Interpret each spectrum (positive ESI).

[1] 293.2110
(275.200,999) C18H27O2+ loss of H2O;(168.102,673);(81.070,518) C6H9+;(107.086,440) C8H11+;(95.086,402) C7H11+;(125.096,387) C8H13O+;(293.213,367) C18H29O3+ (precursor);(93.070,338) C7H9+;(119.086,334) C9H11+;(105.070,334) C8H9+;(133.101,307) C10H13+;(147.117,305) C11H15+;(97.101,297) C7H13+;(67.055,277) C5H7+
Annotation: Ion formula C18H29O3+; adduct and structure open. Observed at 3.6 min.

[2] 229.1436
(147.117,999) C11H15+ loss of CH6O4;(229.144,983) C12H21O4+ (precursor);(165.128,476) C11H17O+ loss of CH2O2 + H2O;(81.070,267) C6H9+;(175.112,241) C12H15O+ loss of 3 H2O;(123.117,230) C9H15+;(119.086,201) C9H11+;(105.070,176) C8H9+;(67.055,169) C5H7+;(157.101,163) C12H13+ loss of H8O4;(109.101,161) C8H13+;(121.101,154);(91.054,123) C7H7+;(193.122,90) C12H17O2+ loss of 2 H2O
Annotation: FA 12:2;O2, C12H20O4, [M+H]+ (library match). Belongs to fatty acid. Observed at 3.5 min.

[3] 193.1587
(135.117,999) C10H15+ loss of C3H6O;(133.101,533) C10H13+ loss of C3H8O;(175.148,403) C13H19+ loss of H2O;(107.086,238) C8H11+ loss of C5H10O;(119.086,222) C9H11+ loss of C4H10O;(193.159,179) C13H21O+ (precursor);(93.070,175) C7H9+;(105.070,147) C8H9+ loss of C5H12O;(147.117,114) C11H15+ loss of C2H6O;(81.070,71) C6H9+;(91.054,66) C7H7+;(95.086,63) C7H11+ loss of C6H10O;(137.096,60) C9H13O+ loss of C4H8;(175.112,57)
Annotation: Ion C13H21O+, likely [M+H]+ of C13H20O; structure open. Observed at 3.5 min.
Possible structures for C13H20O [M+H]+ (probability): 0.10 Ionone, CC(=O)C=CC1C(C)=CCCC1(C)C; 0.05 1-(3-methyl-6-prop-1-en-2-ylcyclohex-2-en-1-yl)propan-2-one, C=C(C)C1CCC(C)=CC1CC(C)=O; 0.04 pseudoionone, CC(=O)C=CC=C(C)CCC=C(C)C; 0.81 not listed

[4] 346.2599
(275.200,999) C18H27O2+ loss of H9NO3;(195.138,797);(81.070,522) C6H9+;(213.149,446) C12H21O3+;(133.101,382) C10H13+;(93.070,350) C7H9+;(95.086,345) C7H11+;(180.102,311) C10H14NO2+;(107.086,298) C8H11+;(121.101,298);(159.117,288) C12H15+;(147.117,266) C11H15+;(119.086,254) C9H11+;(67.055,237) C5H7+
Annotation: Ion formula C18H36NO5+; adduct and structure open. Likely class: Fatty Acyls. Observed at 3.6 min.

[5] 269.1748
(81.070,999) C6H9+;(175.075,991);(93.070,791) C7H9+;(269.174,688) C15H25O4+ (precursor);(67.055,623) C5H7+;(149.133,578) C11H17+;(159.117,518) C12H15+;(95.086,513) C7H11+;(107.086,507) C8H11+;(121.101,427);(251.107,416);(165.127,412) C11H17O+;(133.101,329) C10H13+;(83.086,317) C6H11+
Annotation: Ion formula C15H25O4+; adduct and structure open. Observed at 3.6 min.

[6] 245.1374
(125.096,999) C8H13O+;(97.101,819) C7H13+;(189.112,786) C9H17O4+ loss of C3H4O;(245.138,682) C12H21O5+ (precursor);(227.128,365);(83.086,272) C6H11+;(107.086,233) C8H11+;(55.055,215) C4H7+;(171.102,164) C9H15O3+ loss of C3H6O2;(67.055,136) C5H7+;(57.034,132) C3H5O+;(81.070,126) C6H9+;(79.055,106) C6H7+;(135.081,102) C9H11O+
Annotation: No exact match. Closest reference: Diethyl 2-methyl-3-oxosuccinate, CCOC(=O)C(=O)C(C)C(=O)OCC ([M+H]+ 203.0914), shifted by +42.0470 (+C3H6). That gives C12H20O5 ([M+H]+). The link is tentative. Observed at 3.6 min.

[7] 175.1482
(175.148,999) C13H19+ (precursor);(133.101,651) C10H13+ loss of C3H6;(119.086,505) C9H11+ loss of C4H8;(105.070,196) C8H9+ loss of C5H10;(81.070,152) C6H9+ loss of C7H10;(95.086,139) C7H11+ loss of C6H8;(130.065,127);(147.117,116) C11H15+ loss of C2H4;(69.070,110) C5H9+;(134.059,94);(117.039,90);(143.072,71);(107.086,70) C8H11+ loss of C5H8;(93.070,59) C7H9+ loss of C6H10
Annotation: Ion formula C13H19+; adduct and structure open. Observed at 3.5 min.

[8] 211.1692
(135.117,999) C10H15+ loss of C3H8O2;(99.044,856) C5H7O2+;(175.148,604) C13H19+ loss of 2 H2O;(133.101,479) C10H13+ loss of C3H10O2;(119.086,321);(107.086,233) C8H11+;(71.049,224) C4H7O+;(95.086,218) C7H11+;(93.070,201) C7H9+;(81.070,190) C6H9+;(141.091,166) C8H13O2+ loss of C5H10;(99.080,162) C6H11O+;(147.117,160) C11H15+ loss of C2H8O2;(125.096,147) C8H13O+ loss of C5H10O
Annotation: Ion C13H23O2+, likely [M+H]+ of C13H22O2; structure open. Observed at 3.5 min.

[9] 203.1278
(83.086,999) C6H11+;(111.080,656) C7H11O+ loss of C3H8O3;(157.086,424) C8H13O3+ loss of C2H6O;(139.075,399) C8H11O2+ loss of C2H8O2;(203.128,304) C10H19O4+ (precursor);(55.055,172) C4H7+;(69.070,138) C5H9+;(129.091,135) C7H13O2+ loss of C3H6O2;(157.122,133) C9H17O2+ loss of CH2O2;(93.070,70) C7H9+;(121.065,63) C8H9O+ loss of C2H10O3;(95.086,60) C7H11+;(175.097,44) C8H15O4+ loss of C2H4;(79.054,37)
Annotation: Ion formula C10H19O4+; adduct and structure open. Likely class: Fatty Acyls. Observed at 3.5 min.

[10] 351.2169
(351.214,999) C20H31O5+ (precursor);(293.174,182) C17H25O4+ loss of C3H6O;(333.207,126) C20H29O4+ loss of H2O;(209.117,123) C12H17O3+;(183.102,111) C10H15O3+;(107.086,85) C8H11+;(81.070,78) C6H9+;(167.107,77) C10H15O2+;(149.096,76) C10H13O+;(95.086,74) C7H11+;(121.101,74);(147.117,70) C11H15+;(93.070,68) C7H9+;(109.101,68) C8H13+
Annotation: Ion formula C20H31O5+; adduct and structure open. Observed at 3.5 min.

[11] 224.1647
(134.097,999) C9H12N+ loss of C4H10O2;(143.107,751) C8H15O2+ loss of C5H7N;(125.096,448) C8H13O+ loss of C5H9NO;(206.154,291) C13H20NO+ loss of H2O;(107.086,216) C8H11+;(188.143,165) C13H18N+ loss of 2 H2O;(97.101,103) C7H13+;(146.096,101) C10H12N+ loss of C3H10O2;(108.081,97) C7H10N+;(71.050,84) C4H7O+;(196.097,63);(81.070,56) C6H9+;(224.164,55) C13H22NO2+ (precursor);(85.065,50) C5H9O+
Annotation: Ion formula C13H22NO2+; adduct and structure open. Observed at 3.7 min.

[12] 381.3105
(72.081,999) C4H10N+;(89.107,660) C4H13N2+;(363.301,419) C22H39N2O2+ loss of H2O;(381.312,202) C22H41N2O3+ (precursor);(346.274,165) C22H36NO2+ loss of H2O + NH3;(95.086,150) C7H11+;(81.070,126) C6H9+;(229.195,112);(67.055,89) C5H7+;(109.101,89) C8H13+;(98.060,86) C5H8NO+;(93.070,83) C7H9+;(292.227,80) C18H30NO2+ loss of C4H11NO;(119.086,74) C9H11+
Annotation: Ion C22H41N2O3+, likely [M+H]+ of C22H40N2O3; structure open. Observed at 3.6 min.
Possible structures for C22H40N2O3 [M+H]+ (probability): 0.11 CCCCCC(O)C=CC1CCC(=O)C1CCCCC(=O)NCCCCN (in silico); 0.89 not listed

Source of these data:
Species: Homo sapiens
Acquired on: Q Exactive
Preparation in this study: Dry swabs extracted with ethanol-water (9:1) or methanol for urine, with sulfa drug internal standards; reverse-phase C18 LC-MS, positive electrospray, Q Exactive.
Run details: clinical group: healthy; method: C18 positive ESI, Q Exactive; material: feces; extract: ethanol-water (9:1)
Study: Amerindians UrbanizationGradient
MassIVE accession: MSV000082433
